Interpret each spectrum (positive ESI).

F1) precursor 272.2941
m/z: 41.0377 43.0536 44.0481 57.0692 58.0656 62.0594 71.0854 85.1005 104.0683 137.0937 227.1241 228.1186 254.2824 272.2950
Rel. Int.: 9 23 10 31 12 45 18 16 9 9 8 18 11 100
The ion is C17H38NO+. Estimated probability 0.95. RT = 109 s.
Assigned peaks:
  41.0377 = C3H5+
  43.0536 = C3H7+
  44.0481 = C2H6N+
  57.0692 = C4H9+
  58.0656 = C3H8N+
  62.0594 = C2H8NO+
  71.0854 = C5H11+
  85.1005 = C6H13+
  254.2824 = C17H36N+
  272.2950 = precursor

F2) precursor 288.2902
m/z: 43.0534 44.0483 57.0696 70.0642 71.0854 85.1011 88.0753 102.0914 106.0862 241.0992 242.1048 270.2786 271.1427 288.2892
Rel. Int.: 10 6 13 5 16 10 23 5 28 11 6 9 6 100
The ion is C17H38NO2+. Estimated probability 0.91. RT = 110 s.
Assigned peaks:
  43.0534 = C3H7+
  44.0483 = C2H6N+
  57.0696 = C4H9+
  70.0642 = C4H8N+
  71.0854 = C5H11+
  85.1011 = C6H13+
  88.0753 = C4H10NO+
  102.0914 = C5H12NO+
  106.0862 = C4H12NO2+
  270.2786 = C17H36NO+
  288.2892 = precursor
Candidates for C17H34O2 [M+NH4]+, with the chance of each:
  0.12 Methyl hexadecanoate, CCCCCCCCCCCCCCCC(=O)OC
  0.08 FA 17:0, CCCCCCCCCCCCCCCCC(=O)O
  0.80 other

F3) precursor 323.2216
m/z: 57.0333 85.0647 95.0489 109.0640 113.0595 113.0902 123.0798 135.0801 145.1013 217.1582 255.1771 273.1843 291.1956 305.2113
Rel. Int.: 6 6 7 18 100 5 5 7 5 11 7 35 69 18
The ion is C19H31O4+. Estimated probability 0.96. RT = 156 s.
Assigned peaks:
  57.0333 = C3H5O+
  85.0647 = C5H9O+
  95.0489 = C6H7O+
  109.0640 = C7H9O+
  113.0595 = C6H9O2+
  123.0798 = C8H11O+
  135.0801 = C9H11O+
  145.1013 = C11H13+
  217.1582 = C15H21O+
  273.1843 = C18H25O2+
  291.1956 = C18H27O3+
  305.2113 = C19H29O3+

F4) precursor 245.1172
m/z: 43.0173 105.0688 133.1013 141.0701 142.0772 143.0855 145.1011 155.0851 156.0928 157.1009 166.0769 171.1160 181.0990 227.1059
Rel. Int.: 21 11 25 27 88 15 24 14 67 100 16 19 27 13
The ion is C15H17O3+. Estimated probability 1.00. RT = 168 s.
Assigned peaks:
  43.0173 = C2H3O+
  105.0688 = C8H9+
  133.1013 = C10H13+
  141.0701 = C11H9+
  142.0772 = C11H10+•
  143.0855 = C11H11+
  145.1011 = C11H13+
  155.0851 = C12H11+
  156.0928 = C12H12+•
  157.1009 = C12H13+
  166.0769 = C13H10+•
  171.1160 = C13H15+
  227.1059 = C15H15O2+

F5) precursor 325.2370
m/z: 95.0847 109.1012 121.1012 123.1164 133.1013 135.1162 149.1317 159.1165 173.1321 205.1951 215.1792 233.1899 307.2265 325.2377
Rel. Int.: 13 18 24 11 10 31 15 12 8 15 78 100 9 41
The ion is C19H33O4+. Estimated probability 1.00. RT = 122 s.
Assigned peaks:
  95.0847 = C7H11+
  109.1012 = C8H13+
  121.1012 = C9H13+
  123.1164 = C9H15+
  133.1013 = C10H13+
  135.1162 = C10H15+
  149.1317 = C11H17+
  159.1165 = C12H15+
  173.1321 = C13H17+
  205.1951 = C15H25+
  215.1792 = C16H23+
  233.1899 = C16H25O+
  307.2265 = C19H31O3+
  325.2377 = precursor

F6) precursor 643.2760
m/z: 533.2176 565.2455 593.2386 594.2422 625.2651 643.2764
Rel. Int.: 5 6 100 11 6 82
Ion C35H39N4O8+, likely [M+H]+ of C35H38N4O8; structure open. Likely class: Tetrapyrroles and derivatives. Estimated probability 0.96. RT = 149 s.
Assigned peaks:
  565.2455 = C33H33N4O5+
  593.2386 = C34H33N4O6+
  625.2651 = C35H37N4O7+
  643.2764 = precursor

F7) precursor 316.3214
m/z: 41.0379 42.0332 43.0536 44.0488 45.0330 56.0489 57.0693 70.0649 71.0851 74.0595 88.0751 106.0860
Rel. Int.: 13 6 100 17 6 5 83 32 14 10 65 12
Ion C19H42NO2+, likely [M+H]+ of C19H41NO2; structure open. Estimated probability 0.94. RT = 102 s.
Assigned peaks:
  41.0379 = C3H5+
  42.0332 = C2H4N+
  43.0536 = C3H7+
  44.0488 = C2H6N+
  45.0330 = C2H5O+
  56.0489 = C3H6N+
  57.0693 = C4H9+
  70.0649 = C4H8N+
  71.0851 = C5H11+
  74.0595 = C3H8NO+
  88.0751 = C4H10NO+
  106.0860 = C4H12NO2+
Candidates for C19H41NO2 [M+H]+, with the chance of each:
  0.44 2-[2-hydroxyethyl(pentadecyl)amino]ethanol, CCCCCCCCCCCCCCCN(CCO)CCO
  0.04 2-[2-hydroxyethyl(13-methyltetradecyl)amino]ethanol, CC(C)CCCCCCCCCCCCN(CCO)CCO
  0.52 other

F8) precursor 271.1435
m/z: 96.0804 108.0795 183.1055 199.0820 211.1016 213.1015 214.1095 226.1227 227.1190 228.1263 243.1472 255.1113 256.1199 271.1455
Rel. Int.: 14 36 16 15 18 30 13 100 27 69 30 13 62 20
Ion C16H19N2O2+, likely [M+H]+ of C16H18N2O2; structure open. Estimated probability 0.92. RT = 126 s.
Assigned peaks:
  96.0804 = C6H10N+
  108.0795 = C7H10N+
  213.1015 = C13H13N2O+
  214.1095 = C13H14N2O+•
  226.1227 = C15H16NO+
  228.1263 = C14H16N2O+•
  243.1472 = C15H19N2O+
  255.1113 = C15H15N2O2+
  256.1199 = C15H16N2O2+•
  271.1455 = precursor

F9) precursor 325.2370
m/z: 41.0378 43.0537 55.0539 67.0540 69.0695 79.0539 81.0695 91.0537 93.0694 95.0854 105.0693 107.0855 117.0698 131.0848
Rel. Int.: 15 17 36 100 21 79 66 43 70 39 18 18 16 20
The ion is C19H33O4+. Estimated probability 0.99. RT = 122 s.
Assigned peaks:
  41.0378 = C3H5+
  43.0537 = C3H7+
  55.0539 = C4H7+
  67.0540 = C5H7+
  69.0695 = C5H9+
  79.0539 = C6H7+
  81.0695 = C6H9+
  91.0537 = C7H7+
  93.0694 = C7H9+
  95.0854 = C7H11+
  105.0693 = C8H9+
  107.0855 = C8H11+
  117.0698 = C9H9+
  131.0848 = C10H11+

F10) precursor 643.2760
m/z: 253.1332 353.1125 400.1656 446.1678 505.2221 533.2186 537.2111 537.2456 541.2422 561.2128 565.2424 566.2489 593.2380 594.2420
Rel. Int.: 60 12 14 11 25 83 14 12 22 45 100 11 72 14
Ion C35H39N4O8+, likely [M+H]+ of C35H38N4O8; structure open. Estimated probability 0.95. RT = 150 s.
Assigned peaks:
  253.1332 = C16H17N2O+
  353.1125 = C19H17N2O5+
  446.1678 = C25H24N3O5+
  537.2111 = C31H29N4O5+
  541.2422 = C31H33N4O5+
  561.2128 = C33H29N4O5+
  565.2424 = C33H33N4O5+
  593.2380 = C34H33N4O6+

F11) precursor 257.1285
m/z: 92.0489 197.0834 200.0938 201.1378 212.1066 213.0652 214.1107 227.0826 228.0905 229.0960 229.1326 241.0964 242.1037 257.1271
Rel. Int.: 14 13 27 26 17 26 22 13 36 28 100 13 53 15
The ion is C15H17N2O2+. Estimated probability 1.00. RT = 103 s.
Assigned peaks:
  92.0489 = C6H6N+
  197.0834 = C13H11NO+•
  200.0938 = C12H12N2O+•
  201.1378 = C13H17N2+
  212.1066 = C14H14NO+
  213.0652 = C12H9N2O2+
  214.1107 = C13H14N2O+•
  229.0960 = C13H13N2O2+
  229.1326 = C14H17N2O+
  241.0964 = C14H13N2O2+
  242.1037 = C14H14N2O2+•
  257.1271 = precursor

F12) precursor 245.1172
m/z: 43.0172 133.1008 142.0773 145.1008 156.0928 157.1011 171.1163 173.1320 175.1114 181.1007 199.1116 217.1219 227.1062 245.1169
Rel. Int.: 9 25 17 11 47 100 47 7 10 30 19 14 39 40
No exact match. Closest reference: 3-hydroxy-3,5a,9-trimethyl-3a,4,5,9b-tetrahydrobenzo[g][1]benzofuran-2,8-dione, CC1=C2C3OC(=O)C(C)(O)C3CCC2(C)C=CC1=O ([M+H]+ 263.1278), shifted by -18.0106 (-H2O). (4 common, 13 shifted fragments) That gives C15H17O3+. The link is tentative. RT = 164 s.
Assigned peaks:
  142.0773 = C11H10+•
  145.1008 = C11H13+
  156.0928 = C12H12+•
  157.1011 = C12H13+
  171.1163 = C13H15+
  175.1114 = C12H15O+
  181.1007 = C14H13+
  199.1116 = C14H15O+
  217.1219 = C14H17O2+
  227.1062 = C15H15O2+
  245.1169 = precursor

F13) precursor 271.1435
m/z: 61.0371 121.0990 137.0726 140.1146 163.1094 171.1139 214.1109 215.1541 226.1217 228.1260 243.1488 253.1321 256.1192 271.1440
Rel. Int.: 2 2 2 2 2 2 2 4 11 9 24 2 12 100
Tentative composition C16H19N2O2+. Estimated probability 0.56. RT = 126 s.
Assigned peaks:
  215.1541 = C14H19N2+
  226.1217 = C15H16NO+
  228.1260 = C14H16N2O+•
  243.1488 = C15H19N2O+
  253.1321 = C16H17N2O+
  256.1192 = C15H16N2O2+•
  271.1440 = precursor

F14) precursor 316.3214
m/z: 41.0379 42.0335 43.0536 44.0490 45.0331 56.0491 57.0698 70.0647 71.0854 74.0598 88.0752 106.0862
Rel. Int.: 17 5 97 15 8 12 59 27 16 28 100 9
Level 3: related to the [M+H]+ ion of 2,2'-(Tetradecylimino)diethanol, CCCCCCCCCCCCCCN(CCO)CCO, with +CH2 (+14.0157 Da). (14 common, 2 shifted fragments) Ion C19H42NO2+, neutral C19H41NO2. Reads as one more CH2 (methylated form or homolog). RT = 101 s.
Assigned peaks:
  41.0379 = C3H5+
  42.0335 = C2H4N+
  43.0536 = C3H7+
  44.0490 = C2H6N+
  45.0331 = C2H5O+
  56.0491 = C3H6N+
  57.0698 = C4H9+
  70.0647 = C4H8N+
  71.0854 = C5H11+
  74.0598 = C3H8NO+
  88.0752 = C4H10NO+
  106.0862 = C4H12NO2+

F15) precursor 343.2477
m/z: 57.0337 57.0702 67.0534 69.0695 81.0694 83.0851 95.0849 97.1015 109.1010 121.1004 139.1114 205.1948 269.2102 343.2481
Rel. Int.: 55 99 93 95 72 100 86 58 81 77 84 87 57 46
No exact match. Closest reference: MG 16:1 ([M+H-H2O]+ 311.2581), shifted by +31.9898 (+O2). 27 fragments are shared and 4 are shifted. That gives C19H35O5+. The formula is firmer than the structure. RT = 126 s.
Assigned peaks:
  57.0337 = C3H5O+
  57.0702 = C4H9+
  67.0534 = C5H7+
  69.0695 = C5H9+
  81.0694 = C6H9+
  83.0851 = C6H11+
  95.0849 = C7H11+
  97.1015 = C7H13+
  109.1010 = C8H13+
  121.1004 = C9H13+
  139.1114 = C9H15O+
  269.2102 = C16H29O3+
  343.2481 = precursor

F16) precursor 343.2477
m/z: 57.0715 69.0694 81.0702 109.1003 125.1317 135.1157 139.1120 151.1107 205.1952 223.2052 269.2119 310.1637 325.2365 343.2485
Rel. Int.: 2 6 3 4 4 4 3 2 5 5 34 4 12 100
Ion C19H35O5+, likely [M+H]+ of C19H34O5; structure open. Estimated probability 0.77. RT = 126 s.
Assigned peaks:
  69.0694 = C5H9+
  81.0702 = C6H9+
  109.1003 = C8H13+
  125.1317 = C9H17+
  135.1157 = C10H15+
  139.1120 = C9H15O+
  151.1107 = C10H15O+
  205.1952 = C15H25+
  223.2052 = C15H27O+
  269.2119 = C16H29O3+
  325.2365 = C19H33O4+
  343.2485 = precursor
Candidates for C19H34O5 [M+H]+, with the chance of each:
  0.09 2-(hydroxymethyl)-1,4-dioxacycloicosane-5,20-dione, O=C1CCCCCCCCCCCCCCC(=O)OC(CO)CO1
  0.05 3-hydroxy-1,5-dioxacyclohenicosane-6,21-dione, O=C1CCCCCCCCCCCCCCC(=O)OCC(O)CO1
  0.86 other

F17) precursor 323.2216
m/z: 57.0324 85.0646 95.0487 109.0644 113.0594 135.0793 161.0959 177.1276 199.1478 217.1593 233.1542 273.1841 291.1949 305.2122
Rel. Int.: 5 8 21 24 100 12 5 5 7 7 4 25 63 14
The ion is C19H31O4+. Estimated probability 0.96. RT = 155 s.
Assigned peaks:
  57.0324 = C3H5O+
  85.0646 = C5H9O+
  95.0487 = C6H7O+
  109.0644 = C7H9O+
  113.0594 = C6H9O2+
  135.0793 = C9H11O+
  161.0959 = C11H13O+
  177.1276 = C12H17O+
  217.1593 = C15H21O+
  233.1542 = C15H21O2+
  273.1841 = C18H25O2+
  291.1949 = C18H27O3+
  305.2122 = C19H29O3+

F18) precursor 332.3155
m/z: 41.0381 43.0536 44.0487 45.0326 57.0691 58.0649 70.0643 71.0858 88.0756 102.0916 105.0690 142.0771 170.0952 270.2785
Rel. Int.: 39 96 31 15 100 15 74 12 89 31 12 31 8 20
The ion is C19H42NO3+. Estimated probability 1.00. RT = 99 s.
Assigned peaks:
  41.0381 = C3H5+
  43.0536 = C3H7+
  44.0487 = C2H6N+
  45.0326 = C2H5O+
  57.0691 = C4H9+
  58.0649 = C3H8N+
  70.0643 = C4H8N+
  71.0858 = C5H11+
  88.0756 = C4H10NO+
  102.0916 = C5H12NO+
  105.0690 = C8H9+
  270.2785 = C17H36NO+
Candidates, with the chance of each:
  0.30 tris(2-hydroxyethyl)-tridecylazanium, CCCCCCCCCCCCC[N+](CCO)(CCO)CCO as [M]+
  0.08 2-[3-dodecoxypropyl(2-hydroxyethyl)amino]ethanol, CCCCCCCCCCCCOCCCN(CCO)CCO as [M+H]+
  0.62 other

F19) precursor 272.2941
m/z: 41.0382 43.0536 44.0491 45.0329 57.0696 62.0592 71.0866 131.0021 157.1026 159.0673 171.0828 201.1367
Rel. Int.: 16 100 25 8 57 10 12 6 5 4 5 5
Ion C17H38NO+, likely [M+H]+ of C17H37NO; structure open. Estimated probability 0.91. RT = 106 s.
Assigned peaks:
  41.0382 = C3H5+
  43.0536 = C3H7+
  44.0491 = C2H6N+
  45.0329 = C2H5O+
  57.0696 = C4H9+
  62.0592 = C2H8NO+
Candidates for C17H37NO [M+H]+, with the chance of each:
  0.10 CCCCCCCCCCCCCC(C)NCCO (in silico)
  0.90 other

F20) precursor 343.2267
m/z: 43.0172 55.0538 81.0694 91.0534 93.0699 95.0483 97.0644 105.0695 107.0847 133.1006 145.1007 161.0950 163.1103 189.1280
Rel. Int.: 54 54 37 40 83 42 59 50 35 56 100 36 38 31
The ion is C22H31O3+. Estimated probability 1.00. RT = 151 s.
Assigned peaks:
  43.0172 = C2H3O+
  55.0538 = C4H7+
  81.0694 = C6H9+
  91.0534 = C7H7+
  93.0699 = C7H9+
  95.0483 = C6H7O+
  97.0644 = C6H9O+
  105.0695 = C8H9+
  107.0847 = C8H11+
  133.1006 = C10H13+
  145.1007 = C11H13+
  161.0950 = C11H13O+
  163.1103 = C11H15O+
  189.1280 = C13H17O+

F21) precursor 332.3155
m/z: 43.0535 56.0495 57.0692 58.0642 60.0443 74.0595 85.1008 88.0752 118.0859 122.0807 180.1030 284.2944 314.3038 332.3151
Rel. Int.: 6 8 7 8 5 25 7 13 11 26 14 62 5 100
The ion is C19H42NO3+. Estimated probability 0.97. RT = 108 s.
Assigned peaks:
  43.0535 = C3H7+
  56.0495 = C3H6N+
  57.0692 = C4H9+
  58.0642 = C3H8N+
  60.0443 = C2H6NO+
  74.0595 = C3H8NO+
  85.1008 = C6H13+
  88.0752 = C4H10NO+
  118.0859 = C5H12NO2+
  122.0807 = C4H12NO3+
  284.2944 = C18H38NO+
  314.3038 = C19H40NO2+
  332.3151 = precursor
Candidates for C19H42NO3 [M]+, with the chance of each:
  0.14 CCCCCCCCCCCCCCC[N+](O)(CCO)CCO (in silico)
  0.86 other

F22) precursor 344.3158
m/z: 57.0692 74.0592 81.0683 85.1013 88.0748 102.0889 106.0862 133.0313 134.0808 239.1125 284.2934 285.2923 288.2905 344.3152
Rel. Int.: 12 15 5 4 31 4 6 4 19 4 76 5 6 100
Ion C20H42NO3+, likely [M+H]+ of C20H41NO3; structure open. Estimated probability 0.89. RT = 114 s.
Assigned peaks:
  57.0692 = C4H9+
  74.0592 = C3H8NO+
  85.1013 = C6H13+
  88.0748 = C4H10NO+
  106.0862 = C4H12NO2+
  134.0808 = C5H12NO3+
  284.2934 = C18H38NO+
  288.2905 = C17H38NO2+
  344.3152 = precursor

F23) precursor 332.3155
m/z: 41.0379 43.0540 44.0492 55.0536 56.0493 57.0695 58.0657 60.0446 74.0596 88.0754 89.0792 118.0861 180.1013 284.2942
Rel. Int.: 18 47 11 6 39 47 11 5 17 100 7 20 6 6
Ion C19H42NO3+, likely [M+H]+ of C19H41NO3; structure open. Estimated probability 0.85. RT = 107 s.
Assigned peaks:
  41.0379 = C3H5+
  43.0540 = C3H7+
  44.0492 = C2H6N+
  55.0536 = C4H7+
  56.0493 = C3H6N+
  57.0695 = C4H9+
  58.0657 = C3H8N+
  60.0446 = C2H6NO+
  74.0596 = C3H8NO+
  88.0754 = C4H10NO+
  118.0861 = C5H12NO2+
  284.2942 = C18H38NO+
Candidates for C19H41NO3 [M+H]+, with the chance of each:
  0.16 CCCCCCCCCCCCCCC[N+]([O-])(CCO)CCO (in silico)
  0.84 other

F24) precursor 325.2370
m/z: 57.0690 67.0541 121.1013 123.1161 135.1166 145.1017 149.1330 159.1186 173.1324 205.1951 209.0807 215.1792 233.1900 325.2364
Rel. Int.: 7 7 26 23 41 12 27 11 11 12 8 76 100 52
The ion is C19H33O4+. Estimated probability 1.00. RT = 124 s.
Assigned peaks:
  57.0690 = C4H9+
  67.0541 = C5H7+
  121.1013 = C9H13+
  123.1161 = C9H15+
  135.1166 = C10H15+
  145.1017 = C11H13+
  149.1330 = C11H17+
  173.1324 = C13H17+
  205.1951 = C15H25+
  215.1792 = C16H23+
  233.1900 = C16H25O+
  325.2364 = precursor

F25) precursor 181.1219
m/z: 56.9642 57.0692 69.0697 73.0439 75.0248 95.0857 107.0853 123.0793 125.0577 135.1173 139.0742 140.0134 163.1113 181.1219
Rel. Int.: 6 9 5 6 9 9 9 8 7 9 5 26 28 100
The ion is C11H17O2+. Estimated probability 1.00. RT = 116 s.
Assigned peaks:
  57.0692 = C4H9+
  69.0697 = C5H9+
  95.0857 = C7H11+
  107.0853 = C8H11+
  123.0793 = C8H11O+
  135.1173 = C10H15+
  139.0742 = C8H11O2+
  163.1113 = C11H15O+
  181.1219 = precursor
Candidates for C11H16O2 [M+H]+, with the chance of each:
  0.26 Dihydroactinidiolide, CC1(C)CCCC2(C)OC(=O)C=C12
  0.04 4,8-dimethyl-4a,5,6,7,8,8a-hexahydroisochromen-1-one, CC1=COC(=O)C2C(C)CCCC12
  0.04 7,7-dimethyl-1-oxaspiro[4.5]dec-2-en-4-one, CC1(C)CCCC2(C1)OC=CC2=O
  0.66 other

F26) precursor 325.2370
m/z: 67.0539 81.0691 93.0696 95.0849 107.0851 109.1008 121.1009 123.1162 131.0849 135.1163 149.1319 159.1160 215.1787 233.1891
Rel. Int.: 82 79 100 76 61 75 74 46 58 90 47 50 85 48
The ion is C19H33O4+. Estimated probability 1.00. RT = 122 s.
Assigned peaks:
  67.0539 = C5H7+
  81.0691 = C6H9+
  93.0696 = C7H9+
  95.0849 = C7H11+
  107.0851 = C8H11+
  109.1008 = C8H13+
  121.1009 = C9H13+
  123.1162 = C9H15+
  131.0849 = C10H11+
  135.1163 = C10H15+
  149.1319 = C11H17+
  159.1160 = C12H15+
  215.1787 = C16H23+
  233.1891 = C16H25O+

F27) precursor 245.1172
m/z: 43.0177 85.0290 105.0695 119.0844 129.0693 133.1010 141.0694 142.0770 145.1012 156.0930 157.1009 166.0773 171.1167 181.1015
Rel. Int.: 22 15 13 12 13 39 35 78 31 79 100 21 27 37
The ion is C15H17O3+. Estimated probability 1.00. RT = 91 s.
Assigned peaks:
  43.0177 = C2H3O+
  85.0290 = C4H5O2+
  105.0695 = C8H9+
  119.0844 = C9H11+
  129.0693 = C10H9+
  133.1010 = C10H13+
  141.0694 = C11H9+
  142.0770 = C11H10+•
  145.1012 = C11H13+
  156.0930 = C12H12+•
  157.1009 = C12H13+
  166.0773 = C13H10+•
  171.1167 = C13H15+
  181.1015 = C14H13+

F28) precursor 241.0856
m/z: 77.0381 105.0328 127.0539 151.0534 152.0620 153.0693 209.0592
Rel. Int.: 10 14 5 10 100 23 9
[M+H]+, C15H12O3, COC(=O)c1ccccc1C(=O)c1ccccc1, Methyl 2-benzoylbenzoate [level 2]. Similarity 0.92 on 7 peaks. RT = 133 s.
Assigned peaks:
  77.0381 = C6H5+ phenyl
  105.0328 = C7H5O+ benzoyl
  127.0539 = C10H7+
  151.0534 = C12H7+
  152.0620 = C12H8+•
  153.0693 = C12H9+
  209.0592 = C14H9O2+

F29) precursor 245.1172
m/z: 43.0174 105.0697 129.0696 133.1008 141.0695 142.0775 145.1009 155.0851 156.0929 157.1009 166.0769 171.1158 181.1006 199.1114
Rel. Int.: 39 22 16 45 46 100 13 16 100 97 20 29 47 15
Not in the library, but it fragments like Pterosin A (Cc1cc2c(c(C)c1CCO)C(=O)C(C)(CO)C2) offset by -4.0313 = -H4. (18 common, 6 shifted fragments) That gives C15H16O3 ([M+H]+). The formula is firmer than the structure. RT = 164 s.
Assigned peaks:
  105.0697 = C8H9+
  129.0696 = C10H9+
  133.1008 = C10H13+
  141.0695 = C11H9+
  142.0775 = C11H10+•
  145.1009 = C11H13+
  155.0851 = C12H11+
  156.0929 = C12H12+•
  157.1009 = C12H13+
  166.0769 = C13H10+•
  171.1158 = C13H15+
  181.1006 = C14H13+
  199.1114 = C14H15O+

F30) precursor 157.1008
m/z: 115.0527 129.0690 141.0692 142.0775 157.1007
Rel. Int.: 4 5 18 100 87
The ion is C12H13+. Estimated probability 1.00. RT = 167 s.
Assigned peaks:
  115.0527 = C9H7+
  129.0690 = C10H9+
  141.0692 = C11H9+
  142.0775 = C11H10+•
  157.1007 = precursor

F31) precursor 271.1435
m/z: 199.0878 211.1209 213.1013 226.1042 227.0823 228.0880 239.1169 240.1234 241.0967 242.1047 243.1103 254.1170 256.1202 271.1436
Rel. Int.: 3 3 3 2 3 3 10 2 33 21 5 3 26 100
Ion C16H19N2O2+, likely [M+H]+ of C16H18N2O2; structure open. Estimated probability 0.94. RT = 117 s.
Assigned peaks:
  211.1209 = C14H15N2+
  213.1013 = C13H13N2O+
  227.0823 = C13H11N2O2+
  239.1169 = C15H15N2O+
  241.0967 = C14H13N2O2+
  242.1047 = C14H14N2O2+•
  254.1170 = C16H16NO2+
  256.1202 = C15H16N2O2+•
  271.1436 = precursor

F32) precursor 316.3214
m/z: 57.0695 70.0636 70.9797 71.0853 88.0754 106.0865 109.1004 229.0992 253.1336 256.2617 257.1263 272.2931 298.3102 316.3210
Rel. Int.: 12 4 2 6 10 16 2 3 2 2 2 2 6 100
The ion is C19H42NO2+. Estimated probability 1.00. RT = 119 s.
Assigned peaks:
  57.0695 = C4H9+
  71.0853 = C5H11+
  109.1004 = C8H13+
  256.2617 = C16H34NO+
  272.2931 = C17H38NO+
  298.3102 = C19H40NO+
  316.3210 = precursor

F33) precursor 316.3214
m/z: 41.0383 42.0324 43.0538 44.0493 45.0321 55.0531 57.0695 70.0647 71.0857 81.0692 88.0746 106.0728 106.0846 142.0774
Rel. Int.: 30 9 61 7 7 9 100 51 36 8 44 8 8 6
Ion C19H42NO2+, likely [M+H]+ of C19H41NO2; structure open. Estimated probability 0.92. RT = 119 s.
Assigned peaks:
  41.0383 = C3H5+
  43.0538 = C3H7+
  44.0493 = C2H6N+
  55.0531 = C4H7+
  57.0695 = C4H9+
  70.0647 = C4H8N+
  71.0857 = C5H11+
  81.0692 = C6H9+
  88.0746 = C4H10NO+
Candidates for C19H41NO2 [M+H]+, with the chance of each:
  0.44 2-[2-hydroxyethyl(pentadecyl)amino]ethanol, CCCCCCCCCCCCCCCN(CCO)CCO
  0.04 2-[2-hydroxyethyl(13-methyltetradecyl)amino]ethanol, CC(C)CCCCCCCCCCCCN(CCO)CCO
  0.52 other

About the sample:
Sample origin: Thapsia garganica
Preparation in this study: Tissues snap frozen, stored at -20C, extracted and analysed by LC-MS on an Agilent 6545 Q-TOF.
Project: Thapsia Chemical Defense
